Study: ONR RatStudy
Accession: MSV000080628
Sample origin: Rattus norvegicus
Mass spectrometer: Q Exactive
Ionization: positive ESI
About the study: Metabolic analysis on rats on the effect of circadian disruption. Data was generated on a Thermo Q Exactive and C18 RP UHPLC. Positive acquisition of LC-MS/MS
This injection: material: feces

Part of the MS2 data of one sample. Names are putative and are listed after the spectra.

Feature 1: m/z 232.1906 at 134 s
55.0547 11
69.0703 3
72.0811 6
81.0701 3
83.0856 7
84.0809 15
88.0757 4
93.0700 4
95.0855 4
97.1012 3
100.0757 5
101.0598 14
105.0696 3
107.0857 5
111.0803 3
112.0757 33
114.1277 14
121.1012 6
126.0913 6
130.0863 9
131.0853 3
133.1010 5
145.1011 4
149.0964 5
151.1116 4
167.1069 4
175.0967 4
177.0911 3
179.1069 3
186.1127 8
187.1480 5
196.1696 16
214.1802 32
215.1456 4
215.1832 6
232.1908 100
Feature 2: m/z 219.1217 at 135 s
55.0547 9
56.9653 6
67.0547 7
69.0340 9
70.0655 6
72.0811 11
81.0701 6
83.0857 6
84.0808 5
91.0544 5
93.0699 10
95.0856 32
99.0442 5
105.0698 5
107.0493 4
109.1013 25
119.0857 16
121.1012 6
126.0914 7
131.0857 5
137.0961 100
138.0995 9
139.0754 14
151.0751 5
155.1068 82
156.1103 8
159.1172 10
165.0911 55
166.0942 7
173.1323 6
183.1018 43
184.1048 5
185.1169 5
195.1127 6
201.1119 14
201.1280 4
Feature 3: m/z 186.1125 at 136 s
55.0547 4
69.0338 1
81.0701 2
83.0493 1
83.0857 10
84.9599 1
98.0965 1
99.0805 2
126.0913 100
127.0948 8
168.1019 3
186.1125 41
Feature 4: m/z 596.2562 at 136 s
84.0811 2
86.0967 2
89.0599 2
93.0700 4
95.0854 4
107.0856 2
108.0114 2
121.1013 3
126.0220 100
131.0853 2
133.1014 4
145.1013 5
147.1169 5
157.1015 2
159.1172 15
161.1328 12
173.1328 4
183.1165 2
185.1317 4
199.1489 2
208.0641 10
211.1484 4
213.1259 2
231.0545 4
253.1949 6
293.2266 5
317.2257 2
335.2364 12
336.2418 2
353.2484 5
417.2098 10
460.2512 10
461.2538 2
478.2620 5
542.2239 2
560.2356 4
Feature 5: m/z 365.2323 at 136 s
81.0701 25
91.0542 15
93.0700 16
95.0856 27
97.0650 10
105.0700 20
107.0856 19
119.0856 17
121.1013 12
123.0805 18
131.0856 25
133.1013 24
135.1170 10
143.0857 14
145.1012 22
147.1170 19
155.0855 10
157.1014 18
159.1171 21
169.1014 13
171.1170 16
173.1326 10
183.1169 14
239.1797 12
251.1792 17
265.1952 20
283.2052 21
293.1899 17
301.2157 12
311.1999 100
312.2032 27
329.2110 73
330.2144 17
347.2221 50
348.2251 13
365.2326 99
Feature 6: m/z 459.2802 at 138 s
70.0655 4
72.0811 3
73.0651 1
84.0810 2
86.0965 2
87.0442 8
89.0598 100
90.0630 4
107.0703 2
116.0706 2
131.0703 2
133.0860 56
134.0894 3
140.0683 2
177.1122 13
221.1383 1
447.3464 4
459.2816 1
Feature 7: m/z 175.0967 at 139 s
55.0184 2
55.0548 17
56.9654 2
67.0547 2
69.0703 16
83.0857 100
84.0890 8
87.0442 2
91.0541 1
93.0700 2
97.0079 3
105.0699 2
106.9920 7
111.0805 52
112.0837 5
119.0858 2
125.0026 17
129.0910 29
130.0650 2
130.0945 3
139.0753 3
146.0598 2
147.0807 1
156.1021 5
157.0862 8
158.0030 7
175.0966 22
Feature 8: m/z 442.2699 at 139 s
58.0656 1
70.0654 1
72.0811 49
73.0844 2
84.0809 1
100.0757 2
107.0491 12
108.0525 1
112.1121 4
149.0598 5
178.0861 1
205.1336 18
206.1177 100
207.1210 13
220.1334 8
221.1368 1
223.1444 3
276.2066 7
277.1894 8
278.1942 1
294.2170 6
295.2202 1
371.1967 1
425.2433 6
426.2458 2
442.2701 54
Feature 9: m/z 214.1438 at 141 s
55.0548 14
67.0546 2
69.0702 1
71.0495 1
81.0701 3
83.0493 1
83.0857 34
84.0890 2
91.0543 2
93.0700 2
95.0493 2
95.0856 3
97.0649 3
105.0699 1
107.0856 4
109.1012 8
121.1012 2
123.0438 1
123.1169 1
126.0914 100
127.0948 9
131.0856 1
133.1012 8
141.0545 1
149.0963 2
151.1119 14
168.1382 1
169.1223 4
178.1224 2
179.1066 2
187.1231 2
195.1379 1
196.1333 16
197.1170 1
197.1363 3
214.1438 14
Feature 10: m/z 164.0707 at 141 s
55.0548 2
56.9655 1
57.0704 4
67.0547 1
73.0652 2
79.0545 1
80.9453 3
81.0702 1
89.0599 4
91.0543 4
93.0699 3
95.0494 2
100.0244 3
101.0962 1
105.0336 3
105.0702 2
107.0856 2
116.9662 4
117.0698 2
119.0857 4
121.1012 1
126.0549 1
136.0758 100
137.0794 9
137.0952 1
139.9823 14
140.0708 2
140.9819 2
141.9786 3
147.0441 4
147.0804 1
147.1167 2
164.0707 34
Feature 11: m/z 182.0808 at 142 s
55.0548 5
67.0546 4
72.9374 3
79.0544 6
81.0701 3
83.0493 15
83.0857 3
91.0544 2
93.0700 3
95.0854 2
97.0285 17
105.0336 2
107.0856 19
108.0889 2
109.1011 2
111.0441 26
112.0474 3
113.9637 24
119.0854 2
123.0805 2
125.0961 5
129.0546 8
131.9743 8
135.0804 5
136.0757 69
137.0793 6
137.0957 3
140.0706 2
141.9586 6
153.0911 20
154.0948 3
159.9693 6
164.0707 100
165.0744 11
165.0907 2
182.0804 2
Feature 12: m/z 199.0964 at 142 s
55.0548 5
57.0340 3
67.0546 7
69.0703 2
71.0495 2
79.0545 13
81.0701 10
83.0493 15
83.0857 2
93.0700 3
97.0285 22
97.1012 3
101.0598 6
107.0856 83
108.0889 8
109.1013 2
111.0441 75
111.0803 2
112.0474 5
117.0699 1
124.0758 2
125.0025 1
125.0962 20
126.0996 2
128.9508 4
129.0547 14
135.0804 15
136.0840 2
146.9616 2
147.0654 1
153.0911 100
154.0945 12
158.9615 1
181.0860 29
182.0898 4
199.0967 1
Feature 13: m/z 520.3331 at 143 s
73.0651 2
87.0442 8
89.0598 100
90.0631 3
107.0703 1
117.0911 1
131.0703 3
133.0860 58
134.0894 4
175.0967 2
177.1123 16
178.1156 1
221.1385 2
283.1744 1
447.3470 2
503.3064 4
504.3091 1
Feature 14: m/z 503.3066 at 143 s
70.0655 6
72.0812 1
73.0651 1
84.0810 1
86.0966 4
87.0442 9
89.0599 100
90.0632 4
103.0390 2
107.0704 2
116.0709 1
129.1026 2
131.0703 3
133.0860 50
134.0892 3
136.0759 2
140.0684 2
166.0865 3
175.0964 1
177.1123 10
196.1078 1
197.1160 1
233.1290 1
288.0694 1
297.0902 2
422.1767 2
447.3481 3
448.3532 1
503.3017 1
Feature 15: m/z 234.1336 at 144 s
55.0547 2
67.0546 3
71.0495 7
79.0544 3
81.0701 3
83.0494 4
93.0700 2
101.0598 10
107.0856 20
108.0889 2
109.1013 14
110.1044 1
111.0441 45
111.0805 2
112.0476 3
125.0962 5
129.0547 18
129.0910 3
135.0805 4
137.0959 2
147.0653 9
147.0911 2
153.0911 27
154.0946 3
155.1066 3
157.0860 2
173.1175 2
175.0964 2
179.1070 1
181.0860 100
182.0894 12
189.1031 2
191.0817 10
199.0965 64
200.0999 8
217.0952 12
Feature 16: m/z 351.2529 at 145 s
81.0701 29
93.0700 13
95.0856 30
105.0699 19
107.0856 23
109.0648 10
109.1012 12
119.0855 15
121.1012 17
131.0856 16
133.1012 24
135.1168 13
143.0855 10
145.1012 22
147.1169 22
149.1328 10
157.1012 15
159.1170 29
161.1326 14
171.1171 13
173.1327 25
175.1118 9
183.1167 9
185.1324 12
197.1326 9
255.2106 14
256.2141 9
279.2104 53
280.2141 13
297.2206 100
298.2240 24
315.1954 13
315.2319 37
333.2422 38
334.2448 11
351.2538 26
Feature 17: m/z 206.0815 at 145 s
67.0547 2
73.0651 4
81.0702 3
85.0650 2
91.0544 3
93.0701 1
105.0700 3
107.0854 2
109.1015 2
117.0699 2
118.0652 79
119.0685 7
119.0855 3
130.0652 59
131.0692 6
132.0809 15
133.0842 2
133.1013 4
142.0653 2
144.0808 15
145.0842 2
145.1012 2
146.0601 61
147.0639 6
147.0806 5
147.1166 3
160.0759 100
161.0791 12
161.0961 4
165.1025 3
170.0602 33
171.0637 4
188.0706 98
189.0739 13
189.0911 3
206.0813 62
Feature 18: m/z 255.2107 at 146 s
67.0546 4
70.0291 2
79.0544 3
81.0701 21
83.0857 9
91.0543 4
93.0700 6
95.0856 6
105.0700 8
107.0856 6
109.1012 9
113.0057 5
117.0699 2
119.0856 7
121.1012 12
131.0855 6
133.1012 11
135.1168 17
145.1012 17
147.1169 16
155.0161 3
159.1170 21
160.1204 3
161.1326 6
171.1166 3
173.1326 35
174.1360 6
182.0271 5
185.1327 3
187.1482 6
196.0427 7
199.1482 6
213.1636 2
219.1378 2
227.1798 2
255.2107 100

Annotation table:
1 (232.1906): C12H26NO3+; most likely C12H25NO3 as [M+H]+. No structure assigned.
2 (219.1217): C10H19O5+; most likely C10H18O5 as [M+H]+. No structure assigned.
3 (186.1125): The ion is C9H16NO3+.
4 (596.2562): C26H46NO10S2+; most likely C26H45NO10S2 as [M+H]+. No structure assigned. Class: Steroids and steroid derivatives.
5 (365.2323): C21H33O5+; most likely C21H32O5 as [M+H]+. No structure assigned.
Structure candidates for C21H32O5 [M+H]+, most likely first: 3a,11b,21-Trihydroxy-20-oxo-5b-pregnan-18-al, CC12CCC(O)CC1CCC1C2C(O)CC2(C=O)C(C(=O)CO)CCC12 27% | Tetrahydrocortisone, CC12CCC(O)CC1CCC1C2C(=O)CC2(C)C1CCC2(O)C(=O)CO 16% | Tetrahydroaldosterone, CC12CCC(O)CC1CCC1C2C2CC3(C(O)O2)C(C(=O)CO)CCC13 5% | other 52%
6 (459.2802): Peaks explained: 177.1122 C8H17O4+, 89.0598 C4H9O2+, 87.0442 C4H7O2+. decaethylene glycol, OCCOCCOCCOCCOCCOCCOCCOCCOCCOCCO; C20H42O11, [M+H]+. No standard was run. Class: Organooxygen compounds.
Structure candidates for C20H42O11 [M+H]+, most likely first: decaethylene glycol, OCCOCCOCCOCCOCCOCCOCCOCCOCCOCCO 91% | other 9%
7 (175.0967): Main product ions: 157.0862 C8H13O3+, 129.0910 C7H13O2+, 111.0805 C7H11O+, 83.0857 C6H11+, 69.0703 C5H9+, 55.0548 C4H7+. Formula C8H14O4, ion [M+H]+. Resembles Suberic acid (O=C(O)CCCCCCC(=O)O) but not peak for peak; possibly an isomer. Lipid shorthand: FA 8:1;O2. Compound class: Lipids and lipid-like molecules / Fatty Acyls.
8 (442.2699): Assigned ions: 206.1177 C12H16NO2+, 72.0811 C4H10N+. C25H36N3O4+; most likely C25H35N3O4 as [M+H]+. No structure assigned. Class: Phenols.
Structure candidates for C25H35N3O4 [M+H]+, most likely first: NCCCCN(CCCNC(=O)CCc1ccc(O)cc1)C(=O)CCc1ccc(O)cc1 (in silico) 17% | O=C(CCc1ccc(O)cc1)NCCCCNCCCNC(=O)CCc1ccc(O)cc1 (in silico) 3% | other 80%
9 (214.1438): Peaks explained: 196.1333 C11H18NO2+, 126.0914 C7H12NO+, 83.0857 C6H11+. The ion is C11H20NO3+.
10 (164.0707): Assigned ions: 147.0441 C9H7O2+, 136.0758 C8H10NO+, 91.0543 C7H7+. The ion is C9H10NO2+.
Structure candidates for C9H11NO3 [M+H-H2O]+, most likely first: Tyrosine, NC(Cc1ccc(O)cc1)C(=O)O 15% | other 85%
11 (182.0808): The ion is C9H12NO3+.
12 (199.0964): Main product ions: 153.0911 C9H13O2+, 111.0441 C6H7O2+, 107.0856 C8H11+. The ion is C10H15O4+. Possibly an in-source product of 15.
13 (520.3331): [M+NH4]+, C22H46O12, OCCOCCOCCOCCOCCOCCOCCOCCOCCOCCOCCO, undecaethylene glycol [level 2]. (Organooxygen compounds)
14 (503.3066): Fragment formulas: 177.1123 C8H17O4+, 89.0599 C4H9O2+. Neutral formula C22H46O12 ([M+H]+); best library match undecaethylene glycol, SMILES OCCOCCOCCOCCOCCOCCOCCOCCOCCOCCOCCO. Isomers are not excluded. Class: Organic oxygen compounds / Organooxygen compounds.
15 (234.1336): Fragments: 199.0965 C10H15O4+, 181.0860 C10H13O3+. C10H20NO5+; most likely C10H16O5 as [M+NH4]+. No structure assigned.
16 (351.2529): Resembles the [M+H]+ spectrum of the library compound (CC(CCC(=O)O)C1CCC2C3C(=O)C(O)C4CC(O)CCC4(C)C3CCC12C, m/z 407.2792); the precursor differs by -C3H4O. (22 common, 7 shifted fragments) Ion C21H35O4+, neutral C21H34O4. Treat the relationship as a lead only.
17 (206.0815): [M+H]+, C11H11NO3, O=C(O)C(O)Cc1c[nH]c2ccccc12, Indolelactic acid [level 2]. (Organoheterocyclic compounds > Indoles and derivatives)
18 (255.2107): Fragment formulas: 173.1326 C13H17+, 159.1170 C12H15+, 147.1169 C11H15+, 145.1012 C11H13+, 135.1168 C10H15+, 81.0701 C6H9+. The ion is C19H27+. Class: Steroids and steroid derivatives.
